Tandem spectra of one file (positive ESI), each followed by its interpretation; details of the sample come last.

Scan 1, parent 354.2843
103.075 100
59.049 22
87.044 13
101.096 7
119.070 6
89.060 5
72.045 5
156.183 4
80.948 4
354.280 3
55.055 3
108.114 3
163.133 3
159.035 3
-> Ion C17H40NO6+, likely [M+NH4]+ of C17H36O6; structure open. Likely class: Organooxygen compounds. (p = 0.93). RT 13.6 min.
Peak formulas, by exact mass: 59.049 C3H7O+ | 87.044 C4H7O2+ | 89.060 C4H9O2+ | 101.096 C6H13O+ | 103.075 C5H11O2+ | 119.070 C5H11O3+ | 354.280 C17H40NO6+ precursor
Ranked candidates for C17H36O6 [M+NH4]+: CCCCOCCOCCOCOCCOCCOCCCC 0.38 | not listed 0.62

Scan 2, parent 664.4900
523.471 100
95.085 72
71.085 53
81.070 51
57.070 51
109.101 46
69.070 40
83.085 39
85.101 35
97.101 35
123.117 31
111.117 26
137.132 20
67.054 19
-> Level 3: PE 30:0 | C35H70NO8P | [M+H]+. RT 13.5 min.
Peak formulas, by exact mass: 57.070 C4H9+ | 67.054 C5H7+ | 69.070 C5H9+ | 71.085 C5H11+ | 81.070 C6H9+ | 83.085 C6H11+ | 85.101 C6H13+ | 95.085 C7H11+ | 97.101 C7H13+ | 109.101 C8H13+ | 111.117 C8H15+ | 123.117 C9H15+ | 137.132 C10H17+ | 523.471 C33H63O4+ (C2H8NO4P lost)

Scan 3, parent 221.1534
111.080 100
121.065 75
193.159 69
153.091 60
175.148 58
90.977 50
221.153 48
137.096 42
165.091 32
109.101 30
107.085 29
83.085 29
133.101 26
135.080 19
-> Composition C14H21O2+; not identified further. (p = 1.00). RT 13.5 min.
Peak formulas, by exact mass: 83.085 C6H11+ (C8H10O2 lost) | 107.085 C8H11+ (C6H10O2 lost) | 109.101 C8H13+ (C6H8O2 lost) | 111.080 C7H11O+ (C7H10O lost) | 121.065 C8H9O+ (C6H12O lost) | 133.101 C10H13+ (C4H8O2 lost) | 135.080 C9H11O+ (C5H10O lost) | 137.096 C9H13O+ (C5H8O lost) | 153.091 C9H13O2+ (C5H8 lost) | 165.091 C10H13O2+ (C4H8 lost) | 175.148 C13H19+ (CH2O2 lost) | 193.159 C13H21O+ (CO lost) | 221.153 C14H21O2+ precursor

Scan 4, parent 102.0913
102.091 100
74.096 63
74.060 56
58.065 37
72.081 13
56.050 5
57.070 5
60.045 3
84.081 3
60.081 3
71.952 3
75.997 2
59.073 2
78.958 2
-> Composition C5H12NO+; not identified further. Possibly formed in the source. (p = 1.00). RT 13.6 min.
Peak formulas, by exact mass: 56.050 C3H6N+ (C2H6O lost) | 57.070 C4H9+ (CH3NO lost) | 58.065 C3H8N+ (C2H4O lost) | 60.045 C2H6NO+ (C3H6 lost) | 60.081 C3H10N+ (C2H2O lost) | 72.081 C4H10N+ (CH2O lost) | 74.060 C3H8NO+ (C2H4 lost) | 74.096 C4H12N+ (CO lost) | 84.081 C5H10N+ (H2O lost) | 102.091 C5H12NO+ precursor

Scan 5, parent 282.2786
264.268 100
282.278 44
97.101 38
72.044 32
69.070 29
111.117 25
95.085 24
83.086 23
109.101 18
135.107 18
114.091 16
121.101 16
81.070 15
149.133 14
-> Composition C18H36NO+; not identified further. (p = 0.98). RT 13.6 min.
Peak formulas, by exact mass: 69.070 C5H9+ | 72.044 C3H6NO+ | 81.070 C6H9+ | 83.086 C6H11+ (C12H25NO lost) | 95.085 C7H11+ (C11H25NO lost) | 97.101 C7H13+ (C11H23NO lost) | 109.101 C8H13+ (C10H23NO lost) | 111.117 C8H15+ (C10H21NO lost) | 114.091 C6H12NO+ (C12H24 lost) | 121.101 C9H13+ (C9H23NO lost) | 149.133 C11H17+ (C7H19NO lost) | 264.268 C18H34N+ (H2O lost) | 282.278 C18H36NO+ precursor

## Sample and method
Organism: Bacteroides thetaiotaomicron
Treatment: alkyne palmitic acid
Method: positive mode, data-dependent MS2
Genotype: wild type
Strain: VPI-5482
Dataset: Labeled B. thetaiotaomicron sphingolipids and host systems
Keywords: Metabolomics, Microbiome
MassIVE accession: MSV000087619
